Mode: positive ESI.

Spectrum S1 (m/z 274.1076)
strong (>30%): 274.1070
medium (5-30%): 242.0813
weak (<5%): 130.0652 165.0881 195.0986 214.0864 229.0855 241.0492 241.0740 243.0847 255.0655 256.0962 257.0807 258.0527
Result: Composition C15H16NO4+; not identified further. RT 1.4 min.
Annotated peaks: 274.1070 = precursor; 257.0807 = C15H13O4+ loss of NH3; 256.0962 = C15H14NO3+ loss of H2O; 242.0813 = C14H12NO3+ loss of CH4O; 130.0652 = C9H8N+

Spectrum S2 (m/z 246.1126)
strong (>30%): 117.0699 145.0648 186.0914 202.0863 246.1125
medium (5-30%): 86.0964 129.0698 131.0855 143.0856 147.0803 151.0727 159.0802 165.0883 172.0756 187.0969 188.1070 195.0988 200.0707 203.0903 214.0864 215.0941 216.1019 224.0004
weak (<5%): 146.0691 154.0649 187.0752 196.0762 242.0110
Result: Tentative composition C14H16NO3+. RT 1.4 min.
Annotated peaks: 246.1125 = precursor; 216.1019 = C13H14NO2+ loss of CH2O; 215.0941 = C13H13NO2+•; 214.0864 = C13H12NO2+ loss of CH4O; 202.0863 = C12H12NO2+ loss of C2H4O; 200.0707 = C12H10NO2+ loss of C2H6O; 188.1070 = C12H14NO+ loss of C2H2O2; 187.0752 = C12H11O2+ loss of C2H5NO; 186.0914 = C12H12NO+ loss of C2H4O2; 172.0756 = C11H10NO+ loss of C3H6O2; 159.0802 = C11H11O+ loss of C3H5NO2; 147.0803 = C10H11O+ loss of C4H5NO2; 145.0648 = C10H9O+; 143.0856 = C11H11+; 131.0855 = C10H11+; 129.0698 = C10H9+; 117.0699 = C9H9+

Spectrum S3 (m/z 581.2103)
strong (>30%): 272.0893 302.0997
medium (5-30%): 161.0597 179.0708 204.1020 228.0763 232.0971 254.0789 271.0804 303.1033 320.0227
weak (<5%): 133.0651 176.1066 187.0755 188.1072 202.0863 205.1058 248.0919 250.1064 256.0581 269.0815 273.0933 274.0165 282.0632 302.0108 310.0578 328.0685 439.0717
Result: Composition C28H34N2NaO10+; not identified further. This ion alone may not settle the call. RT 2.2 min.
Annotated peaks: 302.0997 = C14H17NNaO5+; 272.0893 = C13H15NNaO4+; 271.0804 = C12H15O7+; 256.0581 = C12H11NNaO4+; 254.0789 = C13H13NNaO3+; 248.0919 = C13H14NO4+; 232.0971 = C13H14NO3+; 204.1020 = C12H14NO2+; 187.0755 = C12H11O2+; 179.0708 = C10H11O3+; 161.0597 = C10H9O2+

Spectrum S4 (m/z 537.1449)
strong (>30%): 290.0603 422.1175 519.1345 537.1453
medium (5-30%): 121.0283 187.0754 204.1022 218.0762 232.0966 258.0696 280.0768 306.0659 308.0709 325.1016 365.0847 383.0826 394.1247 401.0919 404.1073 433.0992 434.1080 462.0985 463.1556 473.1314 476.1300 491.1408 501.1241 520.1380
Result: C21H20F3N8O6+ fits the precursor and fragments; [M+H]+ of C21H19F3N8O6. Structure not assigned. RT 2.2 min.
Annotated peaks: 537.1453 = precursor; 519.1345 = C21H18F3N8O5+ loss of H2O; 501.1241 = C21H16F3N8O4+ loss of 2 H2O; 491.1408 = C20H18F3N8O4+ loss of CH2O2; 476.1300 = C20H17F3N7O4+ loss of CH3NO2; 473.1314 = C19H18FN8O6+ loss of C2H2F2; 462.0985 = C18H14F2N7O6+ loss of C3H6FN; 434.1080 = C19H15F3N5O4+; 433.0992 = C17H12F3N8O3+; 258.0696 = C7H11F3N3O4+; 121.0283 = C7H5O2+

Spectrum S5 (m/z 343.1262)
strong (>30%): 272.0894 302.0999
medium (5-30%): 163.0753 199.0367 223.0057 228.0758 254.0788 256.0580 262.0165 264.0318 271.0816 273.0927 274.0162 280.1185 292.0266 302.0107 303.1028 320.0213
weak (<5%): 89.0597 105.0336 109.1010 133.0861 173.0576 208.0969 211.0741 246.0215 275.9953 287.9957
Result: Composition C16H20N2NaO5+; not identified further. This ion alone may not settle the call. RT 2.3 min.
Annotated peaks: 302.0999 = C14H17NNaO5+ loss of C2H3N; 280.1185 = C14H18NO5+ loss of C2H2NNa; 272.0894 = C13H15NNaO4+ loss of C3H5NO; 271.0816 = C13H14NNaO4+•; 256.0580 = C12H11NNaO4+ loss of C4H9NO; 254.0788 = C13H13NNaO3+ loss of C3H7NO2; 228.0758 = C12H13NaO3+•; 199.0367 = C10H8NaO3+; 163.0753 = C10H11O2+

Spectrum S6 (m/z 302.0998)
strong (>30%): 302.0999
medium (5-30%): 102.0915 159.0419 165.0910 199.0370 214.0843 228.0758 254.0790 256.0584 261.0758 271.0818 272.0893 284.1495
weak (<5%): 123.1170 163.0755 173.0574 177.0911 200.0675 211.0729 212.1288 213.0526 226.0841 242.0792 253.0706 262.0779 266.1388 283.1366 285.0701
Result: Likely formula C14H17NO5 ([M+Na]+, ion C14H17NNaO5+). RT 2.3 min.
Possible structures for C14H17NO5 [M+Na]+ (probability): C=C1C(O)C2(C(=O)N1OC)C(=CCC)C=CC(=O)C2O 0.24; CCC=C1C=CC(=O)C(O)C12C(=O)N(OC)C1(C)OC21 0.08; C=C1C2OC3(O)CC4OC3C2(C(=O)N1OC)C4C=CC 0.03; other 0.65
Annotated peaks: 302.0999 = precursor; 272.0893 = C13H15NNaO4+ loss of CH2O; 271.0818 = C13H14NNaO4+•; 261.0758 = C14H13O5+ loss of H4NNa; 256.0584 = C12H11NNaO4+ loss of C2H6O; 254.0790 = C13H13NNaO3+ loss of CH4O2; 242.0792 = C12H13NNaO3+ loss of C2H4O2; 228.0758 = C12H13NaO3+•; 226.0841 = C12H13NNaO2+ loss of C2H4O3; 214.0843 = C11H13NNaO2+ loss of C3H4O3; 213.0526 = C11H10NaO3+ loss of C3H7NO2; 211.0729 = C12H12NaO2+ loss of C2H5NO3; 200.0675 = C10H11NNaO2+; 199.0370 = C10H8NaO3+; 177.0911 = C11H13O2+; 173.0574 = C9H10NaO2+; 165.0910 = C10H13O2+; 163.0755 = C10H11O2+; 159.0419 = C8H8NaO2+; 123.1170 = C9H15+; 102.0915 = C5H12NO+

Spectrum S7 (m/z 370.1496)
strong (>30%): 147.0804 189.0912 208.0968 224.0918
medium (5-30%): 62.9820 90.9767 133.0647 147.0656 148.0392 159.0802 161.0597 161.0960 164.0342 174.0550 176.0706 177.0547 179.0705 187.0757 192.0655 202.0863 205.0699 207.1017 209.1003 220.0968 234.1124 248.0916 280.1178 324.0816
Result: Tentative composition C17H24NO8+. RT 2.4 min.
Annotated peaks: 280.1178 = C14H18NO5+ loss of C3H6O3; 248.0916 = C13H14NO4+; 234.1124 = C13H16NO3+; 224.0918 = C11H14NO4+; 220.0968 = C12H14NO3+; 208.0968 = C11H14NO3+; 207.1017 = C12H15O3+; 205.0699 = C8H13O6+; 202.0863 = C12H12NO2+; 192.0655 = C10H10NO3+; 189.0912 = C12H13O2+; 187.0757 = C12H11O2+; 179.0705 = C10H11O3+; 177.0547 = C10H9O3+; 176.0706 = C10H10NO2+; 174.0550 = C10H8NO2+; 164.0342 = C8H6NO3+; 161.0960 = C11H13O+; 161.0597 = C10H9O2+; 159.0802 = C11H11O+; 148.0392 = C8H6NO2+; 147.0804 = C10H11O+; 147.0656 = C6H11O4+; 133.0647 = C9H9O+

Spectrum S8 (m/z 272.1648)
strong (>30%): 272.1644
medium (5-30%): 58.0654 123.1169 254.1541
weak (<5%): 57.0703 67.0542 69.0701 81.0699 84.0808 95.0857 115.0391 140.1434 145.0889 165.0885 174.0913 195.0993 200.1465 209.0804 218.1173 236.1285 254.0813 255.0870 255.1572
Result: Likely formula C17H21NO2 ([M+H]+, ion C17H22NO2+). RT 2.4 min.
Annotated peaks: 272.1644 = precursor; 254.1541 = C17H20NO+ loss of H2O; 140.1434 = C9H18N+; 123.1169 = C9H15+; 95.0857 = C7H11+; 84.0808 = C5H10N+; 81.0699 = C6H9+; 58.0654 = C3H8N+

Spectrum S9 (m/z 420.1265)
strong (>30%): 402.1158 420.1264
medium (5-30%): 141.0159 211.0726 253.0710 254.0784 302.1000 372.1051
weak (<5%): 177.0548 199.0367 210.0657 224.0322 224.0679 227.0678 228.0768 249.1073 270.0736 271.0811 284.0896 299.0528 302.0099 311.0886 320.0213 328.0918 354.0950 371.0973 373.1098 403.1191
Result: Level 4: C18H23NO9 | [M+Na]+. RT 2.5 min.
Annotated peaks: 420.1264 = precursor; 402.1158 = C18H21NNaO8+ loss of H2O; 372.1051 = C17H19NNaO7+ loss of CH4O2; 328.0918 = C16H17NaO6+•; 311.0886 = C16H16NaO5+; 302.1000 = C14H17NNaO5+; 299.0528 = C14H12NaO6+; 254.0784 = C13H13NNaO3+; 253.0710 = C12H13O6+; 227.0678 = C12H12NaO3+; 224.0679 = C12H11NNaO2+; 224.0322 = C11H7NNaO3+; 211.0726 = C12H12NaO2+; 210.0657 = C12H11NaO2+•; 199.0367 = C10H8NaO3+; 141.0159 = C4H6NaO4+

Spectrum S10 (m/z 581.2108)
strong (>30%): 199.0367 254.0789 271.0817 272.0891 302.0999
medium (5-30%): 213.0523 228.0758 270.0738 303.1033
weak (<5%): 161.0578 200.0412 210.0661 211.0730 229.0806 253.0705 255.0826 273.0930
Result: Composition C28H34N2NaO10+; not identified further. This ion alone may not settle the call. RT 2.5 min.
Annotated peaks: 302.0999 = C14H17NNaO5+; 272.0891 = C13H15NNaO4+; 271.0817 = C12H15O7+; 270.0738 = C13H13NNaO4+; 254.0789 = C13H13NNaO3+; 228.0758 = C12H13NaO3+•; 213.0523 = C11H10NaO3+; 199.0367 = C10H8NaO3+

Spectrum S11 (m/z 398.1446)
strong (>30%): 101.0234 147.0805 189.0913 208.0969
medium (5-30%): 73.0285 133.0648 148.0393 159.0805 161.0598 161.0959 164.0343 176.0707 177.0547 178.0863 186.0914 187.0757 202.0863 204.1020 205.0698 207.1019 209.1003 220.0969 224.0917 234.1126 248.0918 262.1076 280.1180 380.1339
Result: Composition C18H24NO9+; not identified further. RT 2.6 min.
Annotated peaks: 380.1339 = C18H22NO8+ loss of H2O; 280.1180 = C14H18NO5+; 262.1076 = C14H16NO4+; 248.0918 = C13H14NO4+; 234.1126 = C13H16NO3+; 224.0917 = C11H14NO4+; 220.0969 = C12H14NO3+; 208.0969 = C11H14NO3+; 207.1019 = C12H15O3+; 205.0698 = C8H13O6+; 204.1020 = C12H14NO2+; 202.0863 = C12H12NO2+; 189.0913 = C12H13O2+; 187.0757 = C12H11O2+; 186.0914 = C12H12NO+; 178.0863 = C10H12NO2+; 177.0547 = C10H9O3+; 176.0707 = C10H10NO2+; 164.0343 = C8H6NO3+; 161.0959 = C11H13O+; 161.0598 = C10H9O2+; 159.0805 = C11H11O+; 148.0393 = C8H6NO2+; 147.0805 = C10H11O+; 133.0648 = C9H9O+; 101.0234 = C4H5O3+; 73.0285 = C3H5O2+

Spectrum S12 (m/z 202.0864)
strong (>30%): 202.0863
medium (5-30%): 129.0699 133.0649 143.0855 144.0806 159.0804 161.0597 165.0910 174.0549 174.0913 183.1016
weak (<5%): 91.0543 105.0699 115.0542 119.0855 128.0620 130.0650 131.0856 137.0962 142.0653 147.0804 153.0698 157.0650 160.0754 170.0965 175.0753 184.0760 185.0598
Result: Composition C12H12NO2+; not identified further. RT 2.6 min.
Annotated peaks: 202.0863 = precursor; 185.0598 = C12H9O2+ loss of NH3; 184.0760 = C12H10NO+ loss of H2O; 175.0753 = C11H11O2+ loss of HCN; 174.0913 = C11H12NO+ loss of CO; 174.0549 = C10H8NO2+ loss of C2H4; 161.0597 = C10H9O2+ loss of C2H3N; 160.0754 = C10H10NO+ loss of C2H2O; 159.0804 = C11H11O+ loss of HNCO; 157.0650 = C11H9O+ loss of CH3NO; 147.0804 = C10H11O+ loss of C2HNO; 144.0806 = C10H10N+ loss of C2H2O2; 143.0855 = C11H11+ loss of CHNO2; 142.0653 = C10H8N+ loss of C2H4O2; 133.0649 = C9H9O+ loss of C3H3NO; 131.0856 = C10H11+ loss of C2HNO2; 130.0650 = C9H8N+ loss of C3H4O2; 129.0699 = C10H9+ loss of C2H3NO2; 128.0620 = C10H8+•; 119.0855 = C9H11+ loss of C3HNO2; 115.0542 = C9H7+ loss of C3H5NO2; 105.0699 = C8H9+ loss of C4H3NO2; 91.0543 = C7H7+

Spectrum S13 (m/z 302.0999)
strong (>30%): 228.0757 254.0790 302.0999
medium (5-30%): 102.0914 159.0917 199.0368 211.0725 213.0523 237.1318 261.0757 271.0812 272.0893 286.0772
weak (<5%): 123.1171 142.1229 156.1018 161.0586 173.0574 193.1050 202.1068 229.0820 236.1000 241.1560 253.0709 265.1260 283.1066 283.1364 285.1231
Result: Likely formula C14H17NO5 ([M+Na]+, ion C14H17NNaO5+). RT 2.7 min.
Possible structures for C14H17NO5 [M+Na]+ (probability): C=C1C(O)C2(C(=O)N1OC)C(=CCC)C=CC(=O)C2O 0.24; CCC=C1C=CC(=O)C(O)C12C(=O)N(OC)C1(C)OC21 0.08; C=C1C2OC3(O)CC4OC3C2(C(=O)N1OC)C4C=CC 0.03; other 0.65
Annotated peaks: 302.0999 = precursor; 272.0893 = C13H15NNaO4+ loss of CH2O; 271.0812 = C13H14NNaO4+•; 261.0757 = C14H13O5+ loss of H4NNa; 254.0790 = C13H13NNaO3+ loss of CH4O2; 228.0757 = C12H13NaO3+•; 213.0523 = C11H10NaO3+ loss of C3H7NO2; 211.0725 = C12H12NaO2+ loss of C2H5NO3; 199.0368 = C10H8NaO3+; 173.0574 = C9H10NaO2+; 156.1018 = C8H14NO2+; 123.1171 = C9H15+; 102.0914 = C5H12NO+

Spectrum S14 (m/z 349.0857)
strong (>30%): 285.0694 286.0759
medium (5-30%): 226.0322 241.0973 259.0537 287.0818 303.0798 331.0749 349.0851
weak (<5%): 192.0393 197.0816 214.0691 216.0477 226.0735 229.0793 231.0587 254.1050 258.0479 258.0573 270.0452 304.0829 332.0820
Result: Likely formula C16H16N2O5S ([M+H]+, ion C16H17N2O5S+). RT 2.7 min.
Annotated peaks: 349.0851 = precursor; 331.0749 = C16H15N2O4S+ loss of H2O; 303.0798 = C15H15N2O3S+ loss of CH2O2; 285.0694 = C15H13N2O2S+ loss of CH2O2 + H2O; 259.0537 = C13H11N2O2S+ loss of C3H6O3; 241.0973 = C14H13N2O2+; 226.0322 = C13H8NOS+

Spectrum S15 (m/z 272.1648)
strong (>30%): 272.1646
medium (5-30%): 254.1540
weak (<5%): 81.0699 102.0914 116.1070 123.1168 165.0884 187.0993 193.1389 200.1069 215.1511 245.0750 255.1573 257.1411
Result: Likely formula C17H21NO2 ([M+H]+, ion C17H22NO2+). RT 2.8 min.
Annotated peaks: 272.1646 = precursor; 257.1411 = C16H19NO2+•; 254.1540 = C17H20NO+ loss of H2O; 200.1069 = C13H14NO+ loss of C4H8O; 187.0993 = C12H13NO+•; 123.1168 = C9H15+; 116.1070 = C6H14NO+; 102.0914 = C5H12NO+; 81.0699 = C6H9+

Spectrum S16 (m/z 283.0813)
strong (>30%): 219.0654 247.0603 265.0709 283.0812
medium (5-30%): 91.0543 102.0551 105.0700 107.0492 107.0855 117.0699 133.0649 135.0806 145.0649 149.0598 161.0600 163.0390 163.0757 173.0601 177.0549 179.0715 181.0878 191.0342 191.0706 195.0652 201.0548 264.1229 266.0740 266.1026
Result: Likely formula C13H14O7 ([M+H]+, ion C13H15O7+). RT 2.8 min.
Annotated peaks: 283.0812 = precursor; 265.0709 = C13H13O6+ loss of H2O; 247.0603 = C13H11O5+ loss of 2 H2O; 219.0654 = C12H11O4+ loss of CH2O2 + H2O; 201.0548 = C12H9O3+ loss of CH6O4; 195.0652 = C10H11O4+ loss of C3H4O3; 191.0706 = C11H11O3+ loss of C2H4O4; 191.0342 = C10H7O4+ loss of C3H8O3; 177.0549 = C10H9O3+; 173.0601 = C11H9O2+; 163.0757 = C10H11O2+; 163.0390 = C9H7O3+; 161.0600 = C10H9O2+; 149.0598 = C9H9O2+; 145.0649 = C10H9O+; 135.0806 = C9H11O+; 133.0649 = C9H9O+; 117.0699 = C9H9+; 107.0855 = C8H11+; 107.0492 = C7H7O+; 105.0700 = C8H9+; 91.0543 = C7H7+

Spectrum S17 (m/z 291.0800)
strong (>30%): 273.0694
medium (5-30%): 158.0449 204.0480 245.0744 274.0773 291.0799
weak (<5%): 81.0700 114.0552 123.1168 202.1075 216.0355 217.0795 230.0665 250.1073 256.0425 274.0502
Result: Composition C14H15N2O3S+; not identified further. RT 2.9 min.
Annotated peaks: 291.0799 = precursor; 273.0694 = C14H13N2O2S+ loss of H2O; 245.0744 = C13H13N2OS+ loss of CH2O2; 204.0480 = C11H10NOS+ loss of C3H5NO2

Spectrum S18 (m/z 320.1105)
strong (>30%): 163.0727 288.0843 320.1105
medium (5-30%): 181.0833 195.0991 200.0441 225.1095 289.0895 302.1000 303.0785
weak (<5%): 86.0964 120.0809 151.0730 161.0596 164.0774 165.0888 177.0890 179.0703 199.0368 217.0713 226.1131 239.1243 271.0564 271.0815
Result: Likely formula C14H19NO6 ([M+Na]+, ion C14H19NNaO6+). RT 3.0 min.
Possible structures for C14H19NO6 [M+Na]+ (probability): Triticone E, CCC=C1C=CC(=O)C(O)C12C(=O)N(OC)C(C)(O)C2O 0.13; other 0.87
Annotated peaks: 320.1105 = precursor; 302.1000 = C14H17NNaO5+ loss of H2O; 288.0843 = C13H15NNaO5+ loss of CH4O; 195.0991 = C9H16NaO3+; 181.0833 = C8H14NaO3+; 163.0727 = C8H12NaO2+; 151.0730 = C7H12NaO2+

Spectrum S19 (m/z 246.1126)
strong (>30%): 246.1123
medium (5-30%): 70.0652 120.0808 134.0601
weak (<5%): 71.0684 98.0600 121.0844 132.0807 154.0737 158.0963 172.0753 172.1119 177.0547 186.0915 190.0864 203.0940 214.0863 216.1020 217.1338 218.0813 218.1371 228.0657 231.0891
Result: Composition C14H16NO3+; not identified further. RT 3.0 min.
Annotated peaks: 246.1123 = precursor; 231.0891 = C13H13NO3+•; 218.0813 = C12H12NO3+ loss of C2H4; 216.1020 = C13H14NO2+ loss of CH2O; 214.0863 = C13H12NO2+ loss of CH4O; 203.0940 = C12H13NO2+•; 190.0864 = C11H12NO2+ loss of C3H4O; 186.0915 = C12H12NO+ loss of C2H4O2; 177.0547 = C10H9O3+ loss of C4H7N; 172.1119 = C12H14N+ loss of C2H2O3; 172.0753 = C11H10NO+ loss of C3H6O2; 158.0963 = C11H12N+ loss of C3H4O3; 134.0601 = C8H8NO+; 132.0807 = C9H10N+; 120.0808 = C8H10N+; 98.0600 = C5H8NO+; 70.0652 = C4H8N+

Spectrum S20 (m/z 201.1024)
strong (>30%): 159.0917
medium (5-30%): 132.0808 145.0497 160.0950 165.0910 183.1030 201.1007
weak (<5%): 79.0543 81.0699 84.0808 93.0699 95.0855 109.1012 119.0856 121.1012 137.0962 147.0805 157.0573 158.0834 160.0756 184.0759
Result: Composition C12H13N2O+; not identified further. Possibly formed in the source. RT 3.1 min.
Annotated peaks: 201.1007 = precursor; 184.0759 = C12H10NO+ loss of NH3; 159.0917 = C10H11N2+ loss of C2H2O; 132.0808 = C9H10N+ loss of C3H3NO

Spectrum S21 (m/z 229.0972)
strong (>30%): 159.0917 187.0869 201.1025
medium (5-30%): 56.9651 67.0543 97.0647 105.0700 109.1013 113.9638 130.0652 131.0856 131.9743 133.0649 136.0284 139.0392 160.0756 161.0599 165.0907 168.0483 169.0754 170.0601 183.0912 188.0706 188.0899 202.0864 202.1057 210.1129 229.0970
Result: Composition C13H13N2O2+; not identified further. Class: Carboxylic acids and derivatives. RT 3.2 min.
Annotated peaks: 229.0970 = precursor; 202.0864 = C12H12NO2+ loss of HCN; 201.1025 = C12H13N2O+ loss of CO; 188.0706 = C11H10NO2+ loss of C2H3N; 187.0869 = C11H11N2O+ loss of C2H2O; 183.0912 = C12H11N2+ loss of CH2O2; 170.0601 = C11H8NO+ loss of C2H5NO; 169.0754 = C11H9N2+ loss of C2H4O2; 161.0599 = C10H9O2+ loss of C3H4N2; 160.0756 = C10H10NO+ loss of C3H3NO; 159.0917 = C10H11N2+ loss of C3H2O2; 133.0649 = C9H9O+ loss of C4H4N2O; 131.0856 = C10H11+ loss of C3H2N2O2; 130.0652 = C9H8N+ loss of C4H5NO2; 105.0700 = C8H9+; 97.0647 = C6H9O+; 67.0543 = C5H7+

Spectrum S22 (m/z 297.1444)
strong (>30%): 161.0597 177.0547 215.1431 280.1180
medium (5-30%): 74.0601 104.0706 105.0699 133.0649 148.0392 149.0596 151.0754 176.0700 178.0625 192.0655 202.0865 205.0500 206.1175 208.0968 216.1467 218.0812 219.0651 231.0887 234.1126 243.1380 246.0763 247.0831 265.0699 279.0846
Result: Composition C14H21N2O5+; not identified further. RT 3.3 min.
Annotated peaks: 280.1180 = C14H18NO5+ loss of NH3; 247.0831 = C13H13NO4+•; 234.1126 = C13H16NO3+ loss of CH5NO2; 231.0887 = C13H13NO3+•; 219.0651 = C12H11O4+ loss of C2H10N2O; 218.0812 = C12H12NO3+ loss of C2H9NO2; 208.0968 = C11H14NO3+ loss of C3H7NO2; 206.1175 = C12H16NO2+ loss of C2H5NO3; 205.0500 = C11H9O4+ loss of C3H12N2O; 202.0865 = C12H12NO2+ loss of C2H9NO3; 192.0655 = C10H10NO3+; 178.0625 = C10H10O3+•; 177.0547 = C10H9O3+; 176.0700 = C10H10NO2+; 161.0597 = C10H9O2+; 151.0754 = C9H11O2+; 149.0596 = C9H9O2+; 148.0392 = C8H6NO2+; 133.0649 = C9H9O+; 105.0699 = C8H9+; 104.0706 = C4H10NO2+; 74.0601 = C3H8NO+

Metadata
Source: Alternaria
Instrument: Q Exactive
Sample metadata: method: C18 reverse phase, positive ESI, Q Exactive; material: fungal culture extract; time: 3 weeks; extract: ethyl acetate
Title: Chemical and Genetic Fungal Diversity
Tags: LCMS, ALTERNARIA
